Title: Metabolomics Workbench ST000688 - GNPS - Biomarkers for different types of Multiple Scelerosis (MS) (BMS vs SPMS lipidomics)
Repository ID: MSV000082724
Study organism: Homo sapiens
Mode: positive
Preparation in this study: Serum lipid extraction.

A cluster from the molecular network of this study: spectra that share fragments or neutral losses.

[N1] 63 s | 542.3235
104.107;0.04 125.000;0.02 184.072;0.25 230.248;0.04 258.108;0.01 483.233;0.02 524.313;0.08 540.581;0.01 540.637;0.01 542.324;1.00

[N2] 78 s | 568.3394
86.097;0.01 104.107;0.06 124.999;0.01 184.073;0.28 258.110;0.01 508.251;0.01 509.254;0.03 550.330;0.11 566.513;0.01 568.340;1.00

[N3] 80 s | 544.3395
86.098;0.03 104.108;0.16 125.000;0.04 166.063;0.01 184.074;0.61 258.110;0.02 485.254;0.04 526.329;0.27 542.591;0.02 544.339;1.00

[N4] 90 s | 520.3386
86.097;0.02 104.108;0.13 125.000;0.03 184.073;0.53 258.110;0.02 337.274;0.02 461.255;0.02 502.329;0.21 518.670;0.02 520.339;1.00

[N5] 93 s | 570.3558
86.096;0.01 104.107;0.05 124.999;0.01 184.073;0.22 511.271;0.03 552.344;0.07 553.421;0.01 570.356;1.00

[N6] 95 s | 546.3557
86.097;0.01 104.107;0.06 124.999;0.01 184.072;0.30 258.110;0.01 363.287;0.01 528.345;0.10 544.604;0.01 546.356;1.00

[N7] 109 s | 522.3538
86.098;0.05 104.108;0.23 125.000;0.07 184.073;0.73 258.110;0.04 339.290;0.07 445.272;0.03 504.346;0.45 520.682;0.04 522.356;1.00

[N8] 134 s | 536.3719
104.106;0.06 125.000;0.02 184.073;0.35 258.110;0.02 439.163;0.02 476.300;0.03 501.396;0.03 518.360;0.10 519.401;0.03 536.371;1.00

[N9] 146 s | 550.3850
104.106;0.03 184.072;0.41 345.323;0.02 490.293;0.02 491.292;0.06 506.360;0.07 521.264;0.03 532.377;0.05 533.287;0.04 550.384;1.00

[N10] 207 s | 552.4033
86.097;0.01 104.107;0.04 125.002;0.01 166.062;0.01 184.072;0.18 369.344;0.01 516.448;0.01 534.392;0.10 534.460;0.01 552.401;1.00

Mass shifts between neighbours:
N4 to N3: +24.001, +C2
N3 to N6: +2.016, +H2
N3 to N2: +24.000, +C2
N3 to N5: +26.016, +C2H2
N3 to N10: +8.064, +H8
N1 to N3: +2.016, +H2
N3 to N9: +6.046, +H6
N4 to N7: +2.015, +H2
N4 to N8: +16.033, +CH4

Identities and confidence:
N3: Lipid: LPC 20:4 (C28H50NO7P, [M+H]+).
N4: Fragments: 502.329 C26H49NO6P+, 184.073 C5H15NO4P+. LPC 18:2, C26H50NO7P, [M+H]+; lysophosphatidylcholine by its class-specific fragments. Double-bond position and branching are not determined.
N6: Fragments are those of a lysophosphatidylcholine. Mass fits LPC 20:3, C28H52NO7P, as [M+H]+.
N2: lysophosphatidylcholine; LPC 22:6; C30H50NO7P; [M+H]+.
N5: Fragments are those of a lysophosphatidylcholine. Mass fits LPC 22:5, C30H52NO7P, as [M+H]+.
N10: Lipid: LPC 20:0 (C28H58NO7P, [M+H]+).
N1: lysophosphatidylcholine; LPC 20:5; C28H48NO7P; [M+H]+.
N9: Fragment formulas: 506.360 C26H53NO6P+, 184.072 C5H15NO4P+. lysophosphatidylcholine; LPC 20:1; C28H56NO7P; [M+H]+.
N7: Fragment formulas: 504.346 C26H51NO6P+, 184.073 C5H15NO4P+. [M+H]+ of LPC 18:1, C26H52NO7P (rule-based lipid annotation).
N8: Peaks explained: 518.360 C27H53NO6P+, 184.073 C5H15NO4P+, 104.106 C5H14NO+. Lipid: LPC 19:1 (C27H54NO7P, [M+H]+).
